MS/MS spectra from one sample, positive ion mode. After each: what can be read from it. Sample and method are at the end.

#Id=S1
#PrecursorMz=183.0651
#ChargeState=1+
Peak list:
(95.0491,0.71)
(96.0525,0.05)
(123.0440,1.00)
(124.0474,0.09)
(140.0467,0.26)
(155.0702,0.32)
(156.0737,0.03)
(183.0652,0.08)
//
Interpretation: [M+H]+ of Syringaldehyde (C9H10O4); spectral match. c1(OC)cc(C=O)cc(OC)c1O. Belongs to Phenols. Retention 134 s.
Peaks:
  95.0491 C6H7O+
  123.0440 C7H7O2+
  155.0702 C8H11O3+
  183.0652 precursor

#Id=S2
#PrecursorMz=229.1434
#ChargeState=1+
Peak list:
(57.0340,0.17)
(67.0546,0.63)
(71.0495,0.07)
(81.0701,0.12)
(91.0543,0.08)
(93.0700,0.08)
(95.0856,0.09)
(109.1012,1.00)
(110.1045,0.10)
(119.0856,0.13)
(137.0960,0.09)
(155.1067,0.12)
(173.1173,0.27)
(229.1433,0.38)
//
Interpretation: Ion formula C12H21O4+; adduct and structure open. Possibly formed in the source. Retention 163 s.
Peaks:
  57.0340 C3H5O+
  67.0546 C5H7+
  71.0495 C4H7O+
  81.0701 C6H9+
  91.0543 C7H7+
  93.0700 C7H9+
  95.0856 C7H11+
  109.1012 C8H13+
  119.0856 C9H11+
  137.0960 C9H13O+
  155.1067 C9H15O2+
  173.1173 C9H17O3+
  229.1433 precursor

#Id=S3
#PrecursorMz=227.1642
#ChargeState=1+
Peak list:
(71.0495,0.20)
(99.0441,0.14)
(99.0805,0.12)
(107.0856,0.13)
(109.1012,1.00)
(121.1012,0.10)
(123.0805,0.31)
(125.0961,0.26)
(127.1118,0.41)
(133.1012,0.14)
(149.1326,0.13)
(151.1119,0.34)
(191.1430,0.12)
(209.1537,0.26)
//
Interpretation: Ion formula C13H23O3+; adduct and structure open. Retention 156 s.
Peaks:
  71.0495 C4H7O+
  99.0441 C5H7O2+
  99.0805 C6H11O+
  107.0856 C8H11+
  109.1012 C8H13+
  123.0805 C8H11O+
  125.0961 C8H13O+
  127.1118 C8H15O+
  149.1326 C11H17+
  151.1119 C10H15O+
  191.1430 C13H19O+
  209.1537 C13H21O2+

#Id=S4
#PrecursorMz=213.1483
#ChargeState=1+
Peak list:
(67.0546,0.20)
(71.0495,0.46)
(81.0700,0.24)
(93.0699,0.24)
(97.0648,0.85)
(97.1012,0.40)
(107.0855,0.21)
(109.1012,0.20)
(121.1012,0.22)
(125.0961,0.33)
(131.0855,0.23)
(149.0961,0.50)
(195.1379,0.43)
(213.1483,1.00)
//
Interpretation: Ion formula C12H21O3+; adduct and structure open. Retention 176 s.
Peaks:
  67.0546 C5H7+
  71.0495 C4H7O+
  81.0700 C6H9+
  93.0699 C7H9+
  97.0648 C6H9O+
  97.1012 C7H13+
  107.0855 C8H11+
  109.1012 C8H13+
  125.0961 C8H13O+
  131.0855 C10H11+
  149.0961 C10H13O+
  195.1379 C12H19O2+
  213.1483 precursor

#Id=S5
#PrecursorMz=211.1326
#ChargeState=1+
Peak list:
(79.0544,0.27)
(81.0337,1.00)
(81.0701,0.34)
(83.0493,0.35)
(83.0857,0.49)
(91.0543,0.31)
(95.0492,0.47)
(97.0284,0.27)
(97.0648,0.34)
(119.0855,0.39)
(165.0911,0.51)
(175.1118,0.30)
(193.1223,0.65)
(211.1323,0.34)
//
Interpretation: Ion formula C12H19O3+; adduct and structure open. Retention 150 s.
Peaks:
  79.0544 C6H7+
  81.0337 C5H5O+
  81.0701 C6H9+
  83.0493 C5H7O+
  83.0857 C6H11+
  91.0543 C7H7+
  95.0492 C6H7O+
  97.0284 C5H5O2+
  97.0648 C6H9O+
  119.0855 C9H11+
  165.0911 C10H13O2+
  175.1118 C12H15O+
  193.1223 C12H17O2+
  211.1323 precursor

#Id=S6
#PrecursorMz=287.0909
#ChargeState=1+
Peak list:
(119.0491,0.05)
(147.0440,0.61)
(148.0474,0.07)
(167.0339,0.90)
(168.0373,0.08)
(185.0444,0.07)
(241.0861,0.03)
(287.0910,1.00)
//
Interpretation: Sakuranetin, C16H14O5, [M+H]+, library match (level 2). SMILES COc1cc(O)c2c(c1)OC(c1ccc(O)cc1)CC2=O. Belongs to Phenylpropanoids and polyketides / Flavonoids. Retention 169 s.
Peaks:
  119.0491 C8H7O+
  147.0440 C9H7O2+
  167.0339 C8H7O4+
  287.0910 precursor

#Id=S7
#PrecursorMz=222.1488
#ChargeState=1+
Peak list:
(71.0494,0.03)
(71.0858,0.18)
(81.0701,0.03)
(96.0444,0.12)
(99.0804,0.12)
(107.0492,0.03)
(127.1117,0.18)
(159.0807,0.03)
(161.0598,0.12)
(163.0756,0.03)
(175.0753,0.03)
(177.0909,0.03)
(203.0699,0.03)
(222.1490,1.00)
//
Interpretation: Ion formula C13H20NO2+; adduct and structure open. Retention 155 s.
Peaks:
  71.0494 C4H7O+
  71.0858 C5H11+
  81.0701 C6H9+
  96.0444 C5H6NO+
  99.0804 C6H11O+
  107.0492 C7H7O+
  127.1117 C8H15O+
  159.0807 C11H11O+
  163.0756 C10H11O2+
  177.0909 C11H13O2+
  222.1490 precursor

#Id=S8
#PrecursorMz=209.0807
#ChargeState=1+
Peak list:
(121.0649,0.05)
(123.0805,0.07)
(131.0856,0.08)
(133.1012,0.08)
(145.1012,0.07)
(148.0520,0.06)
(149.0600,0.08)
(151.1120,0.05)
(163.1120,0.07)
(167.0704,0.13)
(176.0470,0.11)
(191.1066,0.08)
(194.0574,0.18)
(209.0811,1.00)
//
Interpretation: Ion formula C11H13O4+; adduct and structure open. Retention 143 s.
Peaks:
  121.0649 C8H9O+
  123.0805 C8H11O+
  131.0856 C10H11+
  149.0600 C9H9O2+
  167.0704 C9H11O3+
  209.0811 precursor

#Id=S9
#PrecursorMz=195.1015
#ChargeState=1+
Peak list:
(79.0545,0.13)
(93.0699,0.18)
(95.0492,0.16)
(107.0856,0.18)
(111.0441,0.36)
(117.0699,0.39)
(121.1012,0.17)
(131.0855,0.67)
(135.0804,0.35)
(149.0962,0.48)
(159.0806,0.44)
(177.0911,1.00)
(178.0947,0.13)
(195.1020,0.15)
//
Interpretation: Ion formula C11H15O3+; adduct and structure open. Retention 158 s.
Peaks:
  79.0545 C6H7+
  93.0699 C7H9+
  95.0492 C6H7O+
  107.0856 C8H11+
  111.0441 C6H7O2+
  117.0699 C9H9+
  131.0855 C10H11+
  135.0804 C9H11O+
  149.0962 C10H13O+
  159.0806 C11H11O+
  177.0911 C11H13O2+
  195.1020 precursor

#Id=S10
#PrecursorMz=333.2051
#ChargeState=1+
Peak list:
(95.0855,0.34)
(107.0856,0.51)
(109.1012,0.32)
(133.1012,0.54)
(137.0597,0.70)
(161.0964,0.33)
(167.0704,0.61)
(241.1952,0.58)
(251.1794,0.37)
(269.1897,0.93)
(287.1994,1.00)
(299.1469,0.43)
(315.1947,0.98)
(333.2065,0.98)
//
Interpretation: Ion formula C20H29O4+; adduct and structure open. Retention 175 s.
Peaks:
  95.0855 C7H11+
  107.0856 C8H11+
  109.1012 C8H13+
  137.0597 C8H9O2+
  161.0964 C11H13O+
  167.0704 C9H11O3+
  241.1952 C18H25+
  251.1794 C19H23+
  269.1897 C19H25O+
  287.1994 C19H27O2+
  315.1947 C20H27O3+
  333.2065 precursor

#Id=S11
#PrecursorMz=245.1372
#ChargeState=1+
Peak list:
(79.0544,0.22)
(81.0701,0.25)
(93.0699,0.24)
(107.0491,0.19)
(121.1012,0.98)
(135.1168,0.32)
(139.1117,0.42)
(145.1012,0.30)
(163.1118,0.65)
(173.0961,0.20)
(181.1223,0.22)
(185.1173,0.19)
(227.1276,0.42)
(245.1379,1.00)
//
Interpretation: Ion formula C12H21O5+; adduct and structure open. Retention 171 s.
Peaks:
  79.0544 C6H7+
  81.0701 C6H9+
  93.0699 C7H9+
  107.0491 C7H7O+
  135.1168 C10H15+
  139.1117 C9H15O+
  145.1012 C11H13+
  163.1118 C11H15O+
  173.0961 C12H13O+
  181.1223 C11H17O2+
  185.1173 C10H17O3+
  227.1276 C12H19O4+
  245.1379 precursor

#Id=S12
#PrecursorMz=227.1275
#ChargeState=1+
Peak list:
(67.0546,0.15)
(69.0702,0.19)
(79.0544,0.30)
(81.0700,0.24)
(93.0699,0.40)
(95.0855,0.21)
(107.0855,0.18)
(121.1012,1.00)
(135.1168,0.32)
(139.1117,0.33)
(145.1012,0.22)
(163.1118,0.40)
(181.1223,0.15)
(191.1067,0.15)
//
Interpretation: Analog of Dodecanedioic acid (O=C(O)CCCCCCCCCCC(=O)O); mass difference -4.0313, -H4. So [M+H]+ of C12H18O4. The formula is firmer than the structure. Possibly an in-source product of S11. Retention 173 s.
Peaks:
  67.0546 C5H7+
  69.0702 C5H9+
  79.0544 C6H7+
  81.0700 C6H9+
  93.0699 C7H9+
  95.0855 C7H11+
  107.0855 C8H11+
  135.1168 C10H15+
  145.1012 C11H13+
  163.1118 C11H15O+
  181.1223 C11H17O2+
  191.1067 C12H15O2+

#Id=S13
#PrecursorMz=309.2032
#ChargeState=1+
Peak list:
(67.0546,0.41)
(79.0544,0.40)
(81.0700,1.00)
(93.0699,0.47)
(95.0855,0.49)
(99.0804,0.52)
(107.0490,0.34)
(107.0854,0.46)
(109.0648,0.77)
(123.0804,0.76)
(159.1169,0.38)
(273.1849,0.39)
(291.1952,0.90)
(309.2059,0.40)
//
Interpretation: Ion formula C18H29O4+; adduct and structure open. Retention 155 s.
Peaks:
  67.0546 C5H7+
  79.0544 C6H7+
  81.0700 C6H9+
  93.0699 C7H9+
  95.0855 C7H11+
  99.0804 C6H11O+
  107.0490 C7H7O+
  107.0854 C8H11+
  109.0648 C7H9O+
  123.0804 C8H11O+
  159.1169 C12H15+
  273.1849 C18H25O2+
  291.1952 C18H27O3+
  309.2059 precursor

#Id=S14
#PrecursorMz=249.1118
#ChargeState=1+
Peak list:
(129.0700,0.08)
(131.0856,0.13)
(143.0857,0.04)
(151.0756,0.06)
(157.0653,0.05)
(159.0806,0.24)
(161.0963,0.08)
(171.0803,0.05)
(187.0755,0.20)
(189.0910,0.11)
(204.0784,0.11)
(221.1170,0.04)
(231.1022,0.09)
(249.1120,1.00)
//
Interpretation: Ion formula C14H17O4+; adduct and structure open. Retention 148 s.
Peaks:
  129.0700 C10H9+
  131.0856 C10H11+
  143.0857 C11H11+
  151.0756 C9H11O2+
  157.0653 C11H9O+
  159.0806 C11H11O+
  161.0963 C11H13O+
  171.0803 C12H11O+
  187.0755 C12H11O2+
  189.0910 C12H13O2+
  221.1170 C13H17O3+
  231.1022 C14H15O3+
  249.1120 precursor

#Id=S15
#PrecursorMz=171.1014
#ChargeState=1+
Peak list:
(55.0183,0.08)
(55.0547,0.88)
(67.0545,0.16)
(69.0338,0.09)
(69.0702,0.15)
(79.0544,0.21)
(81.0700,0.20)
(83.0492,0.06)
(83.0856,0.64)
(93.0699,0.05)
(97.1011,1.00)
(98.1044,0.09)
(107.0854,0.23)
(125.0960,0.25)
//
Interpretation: Ion formula C9H15O3+; adduct and structure open. Likely class: Lactones. Retention 165 s.
Peaks:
  55.0183 C3H3O+
  55.0547 C4H7+
  67.0545 C5H7+
  69.0338 C4H5O+
  69.0702 C5H9+
  79.0544 C6H7+
  81.0700 C6H9+
  83.0492 C5H7O+
  83.0856 C6H11+
  93.0699 C7H9+
  97.1011 C7H13+
  107.0854 C8H11+
  125.0960 C8H13O+

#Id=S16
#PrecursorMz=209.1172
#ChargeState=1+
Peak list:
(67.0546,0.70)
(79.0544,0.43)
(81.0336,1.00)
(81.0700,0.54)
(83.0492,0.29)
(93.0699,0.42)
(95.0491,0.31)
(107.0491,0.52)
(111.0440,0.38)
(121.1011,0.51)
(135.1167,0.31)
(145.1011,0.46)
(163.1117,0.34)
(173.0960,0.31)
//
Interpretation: Ion formula C12H17O3+; adduct and structure open. Retention 170 s.
Peaks:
  67.0546 C5H7+
  79.0544 C6H7+
  81.0336 C5H5O+
  81.0700 C6H9+
  83.0492 C5H7O+
  93.0699 C7H9+
  95.0491 C6H7O+
  107.0491 C7H7O+
  111.0440 C6H7O2+
  135.1167 C10H15+
  145.1011 C11H13+
  163.1117 C11H15O+
  173.0960 C12H13O+

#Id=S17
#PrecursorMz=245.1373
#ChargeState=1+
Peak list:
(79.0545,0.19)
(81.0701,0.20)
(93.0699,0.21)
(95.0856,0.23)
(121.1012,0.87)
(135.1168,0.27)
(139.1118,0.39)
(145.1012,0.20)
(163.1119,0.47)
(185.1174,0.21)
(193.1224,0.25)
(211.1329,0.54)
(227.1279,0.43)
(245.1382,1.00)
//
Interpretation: Ion C12H21O5+, likely [M+H]+ of C12H20O5; structure open. Retention 146 s.
Peaks:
  79.0545 C6H7+
  81.0701 C6H9+
  93.0699 C7H9+
  95.0856 C7H11+
  135.1168 C10H15+
  139.1118 C9H15O+
  145.1012 C11H13+
  163.1119 C11H15O+
  185.1174 C10H17O3+
  227.1279 C12H19O4+
  245.1382 precursor
Candidates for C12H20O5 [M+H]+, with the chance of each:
  Pandangolide 1a, CC1CCCCCC(O)C(=O)C(O)CC(=O)O1: 0.09
  6-[5-(carboxymethyl)oxolan-2-yl]hexanoic acid, O=C(O)CCCCCC1CCC(CC(=O)O)O1: 0.05
  O=C(O)CCCCCCCC1OC(=O)CC1O: 0.03
  not listed: 0.83

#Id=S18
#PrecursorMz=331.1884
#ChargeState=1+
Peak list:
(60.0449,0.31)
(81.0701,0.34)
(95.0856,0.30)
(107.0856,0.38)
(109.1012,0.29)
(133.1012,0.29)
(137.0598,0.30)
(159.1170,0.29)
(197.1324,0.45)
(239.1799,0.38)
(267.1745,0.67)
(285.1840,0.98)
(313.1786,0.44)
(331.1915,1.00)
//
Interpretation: Ion formula C20H27O4+; adduct and structure open. Retention 176 s.
Peaks:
  81.0701 C6H9+
  95.0856 C7H11+
  107.0856 C8H11+
  109.1012 C8H13+
  137.0598 C8H9O2+
  159.1170 C12H15+
  197.1324 C15H17+
  239.1799 C18H23+
  267.1745 C19H23O+
  285.1840 C19H25O2+
  313.1786 C20H25O3+
  331.1915 precursor

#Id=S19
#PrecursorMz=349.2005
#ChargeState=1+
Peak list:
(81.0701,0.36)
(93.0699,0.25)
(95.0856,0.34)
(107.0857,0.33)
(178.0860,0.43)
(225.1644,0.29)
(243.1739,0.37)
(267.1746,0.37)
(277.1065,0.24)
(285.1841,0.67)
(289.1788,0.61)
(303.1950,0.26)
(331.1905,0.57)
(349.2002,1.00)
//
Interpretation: Ion formula C20H29O5+; adduct and structure open. Retention 165 s.
Peaks:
  81.0701 C6H9+
  93.0699 C7H9+
  95.0856 C7H11+
  107.0857 C8H11+
  225.1644 C17H21+
  243.1739 C17H23O+
  267.1746 C19H23O+
  277.1065 C15H17O5+
  285.1841 C19H25O2+
  289.1788 C18H25O3+
  303.1950 C19H27O3+
  331.1905 C20H27O4+
  349.2002 precursor

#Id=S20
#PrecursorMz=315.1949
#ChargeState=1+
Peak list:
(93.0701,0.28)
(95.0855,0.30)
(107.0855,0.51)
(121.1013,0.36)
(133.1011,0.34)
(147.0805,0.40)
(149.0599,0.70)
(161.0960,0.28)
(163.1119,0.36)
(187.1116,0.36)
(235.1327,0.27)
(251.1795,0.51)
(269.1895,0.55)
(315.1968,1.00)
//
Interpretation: Ion formula C20H27O3+; adduct and structure open. Retention 160 s.
Peaks:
  93.0701 C7H9+
  95.0855 C7H11+
  107.0855 C8H11+
  147.0805 C10H11O+
  149.0599 C9H9O2+
  161.0960 C11H13O+
  163.1119 C11H15O+
  187.1116 C13H15O+
  235.1327 C14H19O3+
  251.1795 C19H23+
  269.1895 C19H25O+
  315.1968 precursor

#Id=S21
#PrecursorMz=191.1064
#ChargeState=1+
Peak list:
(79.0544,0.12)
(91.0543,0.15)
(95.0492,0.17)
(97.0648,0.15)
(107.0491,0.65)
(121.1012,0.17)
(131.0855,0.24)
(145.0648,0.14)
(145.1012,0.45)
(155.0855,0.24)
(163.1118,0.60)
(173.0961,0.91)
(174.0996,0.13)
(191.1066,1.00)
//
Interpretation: Ion formula C12H15O2+; adduct and structure open. Retention 170 s.
Peaks:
  79.0544 C6H7+
  91.0543 C7H7+
  95.0492 C6H7O+
  97.0648 C6H9O+
  107.0491 C7H7O+
  131.0855 C10H11+
  145.0648 C10H9O+
  145.1012 C11H13+
  155.0855 C12H11+
  163.1118 C11H15O+
  173.0961 C12H13O+
  191.1066 precursor

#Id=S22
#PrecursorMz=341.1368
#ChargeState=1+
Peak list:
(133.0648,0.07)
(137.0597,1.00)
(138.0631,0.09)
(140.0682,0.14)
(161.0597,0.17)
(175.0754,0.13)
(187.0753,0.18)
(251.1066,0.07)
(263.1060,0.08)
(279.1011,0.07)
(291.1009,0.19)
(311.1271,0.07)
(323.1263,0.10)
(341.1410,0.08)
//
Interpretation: Ion formula C20H21O5+; adduct and structure open. Retention 154 s.
Peaks:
  133.0648 C9H9O+
  137.0597 C8H9O2+
  161.0597 C10H9O2+
  175.0754 C11H11O2+
  187.0753 C12H11O2+
  251.1066 C17H15O2+
  263.1060 C18H15O2+
  279.1011 C18H15O3+
  291.1009 C19H15O3+
  311.1271 C19H19O4+
  323.1263 C20H19O4+
  341.1410 precursor

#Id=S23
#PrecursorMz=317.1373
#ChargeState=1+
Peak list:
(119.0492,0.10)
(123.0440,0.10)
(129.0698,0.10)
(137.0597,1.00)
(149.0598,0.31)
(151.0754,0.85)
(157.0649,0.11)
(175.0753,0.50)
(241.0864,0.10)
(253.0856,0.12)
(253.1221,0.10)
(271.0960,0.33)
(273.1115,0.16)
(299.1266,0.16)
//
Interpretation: Ion formula C18H21O5+; adduct and structure open. Retention 153 s.
Peaks:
  119.0492 C8H7O+
  123.0440 C7H7O2+
  129.0698 C10H9+
  137.0597 C8H9O2+
  149.0598 C9H9O2+
  151.0754 C9H11O2+
  157.0649 C11H9O+
  175.0753 C11H11O2+
  241.0864 C15H13O3+
  253.0856 C16H13O3+
  253.1221 C17H17O2+
  271.0960 C16H15O4+
  273.1115 C16H17O4+
  299.1266 C18H19O4+

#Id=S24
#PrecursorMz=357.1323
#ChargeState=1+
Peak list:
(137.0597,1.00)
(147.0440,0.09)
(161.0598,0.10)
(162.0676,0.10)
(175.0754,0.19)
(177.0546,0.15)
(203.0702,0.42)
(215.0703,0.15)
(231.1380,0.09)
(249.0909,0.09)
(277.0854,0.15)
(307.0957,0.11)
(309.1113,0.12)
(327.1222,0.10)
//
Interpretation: Ion formula C20H21O6+; adduct and structure open. Retention 166 s.
Peaks:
  137.0597 C8H9O2+
  147.0440 C9H7O2+
  161.0598 C10H9O2+
  175.0754 C11H11O2+
  177.0546 C10H9O3+
  203.0702 C12H11O3+
  215.0703 C13H11O3+
  249.0909 C17H13O2+
  277.0854 C18H13O3+
  307.0957 C19H15O4+
  309.1113 C19H17O4+
  327.1222 C19H19O5+
Candidates, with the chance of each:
  Balanophonin, COc1cc(C2Oc3c(OC)cc(C=CC=O)cc3C2CO)ccc1O as [M+H]+: 0.17
  Erythro-Guaiacylglycerol-beta-coniferyl aldehyde ether, COc1cc(C(O)C(CO)Oc2ccc(C=CC=O)cc2OC)ccc1O as [M+H-H2O]+: 0.04
  Pluviatilol, COc1cc(C2OCC3C(c4ccc5c(c4)OCO5)OCC23)ccc1O as [M+H]+: 0.03
  not listed: 0.76

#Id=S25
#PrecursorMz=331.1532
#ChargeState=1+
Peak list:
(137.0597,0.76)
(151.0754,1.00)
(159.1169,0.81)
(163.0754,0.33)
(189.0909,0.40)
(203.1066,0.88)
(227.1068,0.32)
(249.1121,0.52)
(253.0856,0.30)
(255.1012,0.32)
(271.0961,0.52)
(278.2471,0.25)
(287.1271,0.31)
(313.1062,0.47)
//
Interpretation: Ion formula C19H23O5+; adduct and structure open. Retention 154 s.
Peaks:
  137.0597 C8H9O2+
  151.0754 C9H11O2+
  159.1169 C12H15+
  163.0754 C10H11O2+
  189.0909 C12H13O2+
  203.1066 C13H15O2+
  227.1068 C15H15O2+
  249.1121 C14H17O4+
  253.0856 C16H13O3+
  255.1012 C16H15O3+
  271.0961 C16H15O4+
  287.1271 C17H19O4+

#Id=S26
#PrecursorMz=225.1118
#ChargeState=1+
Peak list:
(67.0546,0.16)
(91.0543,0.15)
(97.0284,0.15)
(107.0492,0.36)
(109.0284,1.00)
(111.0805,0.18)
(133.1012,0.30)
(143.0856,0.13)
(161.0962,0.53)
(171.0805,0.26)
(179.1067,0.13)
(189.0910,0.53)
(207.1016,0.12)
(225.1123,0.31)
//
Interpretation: Ion formula C12H17O4+; adduct and structure open. Retention 177 s.
Peaks:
  67.0546 C5H7+
  91.0543 C7H7+
  97.0284 C5H5O2+
  107.0492 C7H7O+
  109.0284 C6H5O2+
  111.0805 C7H11O+
  143.0856 C11H11+
  161.0962 C11H13O+
  171.0805 C12H11O+
  179.1067 C11H15O2+
  189.0910 C12H13O2+
  207.1016 C12H15O3+
  225.1123 precursor

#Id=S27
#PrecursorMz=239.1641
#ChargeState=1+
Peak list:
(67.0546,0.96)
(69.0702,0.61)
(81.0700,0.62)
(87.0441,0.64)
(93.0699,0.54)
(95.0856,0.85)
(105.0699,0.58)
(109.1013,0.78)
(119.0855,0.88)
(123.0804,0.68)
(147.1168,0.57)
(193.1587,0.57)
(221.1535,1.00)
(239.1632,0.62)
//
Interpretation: Ion formula C14H23O3+; adduct and structure open. Retention 175 s.
Peaks:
  67.0546 C5H7+
  69.0702 C5H9+
  81.0700 C6H9+
  87.0441 C4H7O2+
  93.0699 C7H9+
  95.0856 C7H11+
  105.0699 C8H9+
  109.1013 C8H13+
  119.0855 C9H11+
  123.0804 C8H11O+
  147.1168 C11H15+
  193.1587 C13H21O+
  221.1535 C14H21O2+
  239.1632 precursor

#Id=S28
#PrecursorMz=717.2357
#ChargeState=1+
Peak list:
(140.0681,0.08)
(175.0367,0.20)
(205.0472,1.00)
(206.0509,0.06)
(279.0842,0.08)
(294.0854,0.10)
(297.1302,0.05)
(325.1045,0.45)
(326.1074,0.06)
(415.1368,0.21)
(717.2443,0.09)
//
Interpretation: No confident match or formula. Retention 155 s.

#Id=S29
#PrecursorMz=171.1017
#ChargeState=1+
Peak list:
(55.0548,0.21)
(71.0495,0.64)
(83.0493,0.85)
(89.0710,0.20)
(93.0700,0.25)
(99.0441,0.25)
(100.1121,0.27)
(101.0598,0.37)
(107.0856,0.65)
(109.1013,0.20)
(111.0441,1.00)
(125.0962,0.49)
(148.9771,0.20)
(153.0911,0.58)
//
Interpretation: Ion formula C9H15O3+; adduct and structure open. Retention 131 s.
Peaks:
  55.0548 C4H7+
  71.0495 C4H7O+
  83.0493 C5H7O+
  93.0700 C7H9+
  99.0441 C5H7O2+
  101.0598 C5H9O2+
  107.0856 C8H11+
  109.1013 C8H13+
  111.0441 C6H7O2+
  125.0962 C8H13O+
  153.0911 C9H13O2+

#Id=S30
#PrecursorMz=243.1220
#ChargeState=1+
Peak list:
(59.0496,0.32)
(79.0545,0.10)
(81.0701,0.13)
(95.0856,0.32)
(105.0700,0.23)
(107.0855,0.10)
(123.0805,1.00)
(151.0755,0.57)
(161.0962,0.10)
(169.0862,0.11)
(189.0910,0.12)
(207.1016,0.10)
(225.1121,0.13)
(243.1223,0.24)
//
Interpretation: Best ion formula, uncertain: C12H19O5+. Another ion of the same compound would help confirm this. Retention 149 s.
Peaks:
  59.0496 C3H7O+
  79.0545 C6H7+
  81.0701 C6H9+
  95.0856 C7H11+
  105.0700 C8H9+
  107.0855 C8H11+
  123.0805 C8H11O+
  151.0755 C9H11O2+
  161.0962 C11H13O+
  169.0862 C9H13O3+
  189.0910 C12H13O2+
  207.1016 C12H15O3+
  225.1121 C12H17O4+
  243.1223 precursor

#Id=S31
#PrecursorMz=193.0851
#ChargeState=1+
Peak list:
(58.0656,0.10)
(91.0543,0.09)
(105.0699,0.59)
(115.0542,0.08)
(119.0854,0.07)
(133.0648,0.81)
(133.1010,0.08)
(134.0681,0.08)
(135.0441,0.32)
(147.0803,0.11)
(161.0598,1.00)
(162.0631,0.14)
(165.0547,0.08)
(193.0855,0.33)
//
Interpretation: Ion formula C11H13O3+; adduct and structure open. Retention 132 s.
Peaks:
  91.0543 C7H7+
  105.0699 C8H9+
  115.0542 C9H7+
  119.0854 C9H11+
  133.0648 C9H9O+
  135.0441 C8H7O2+
  147.0803 C10H11O+
  161.0598 C10H9O2+
  165.0547 C9H9O3+
  193.0855 precursor

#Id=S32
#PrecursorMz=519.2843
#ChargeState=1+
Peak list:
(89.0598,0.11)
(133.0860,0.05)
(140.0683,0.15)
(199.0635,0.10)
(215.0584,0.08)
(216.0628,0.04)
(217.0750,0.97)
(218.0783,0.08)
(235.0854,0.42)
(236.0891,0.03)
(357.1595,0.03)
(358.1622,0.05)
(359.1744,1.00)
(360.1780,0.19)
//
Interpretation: Not annotated. Retention 141 s.

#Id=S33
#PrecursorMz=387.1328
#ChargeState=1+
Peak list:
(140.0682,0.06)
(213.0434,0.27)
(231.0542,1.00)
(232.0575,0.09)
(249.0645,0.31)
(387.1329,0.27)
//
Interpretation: Not annotated. Retention 137 s.

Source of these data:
Organism or sample type: Mus musculus
MS platform: Q Exactive
Study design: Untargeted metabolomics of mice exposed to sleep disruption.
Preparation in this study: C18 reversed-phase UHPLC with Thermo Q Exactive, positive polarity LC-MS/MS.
Treatment: sleep disruption (group not specified)
Strain: C57BL/6N
Method: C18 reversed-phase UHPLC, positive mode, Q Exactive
Study: ONR MouseStudy
MassIVE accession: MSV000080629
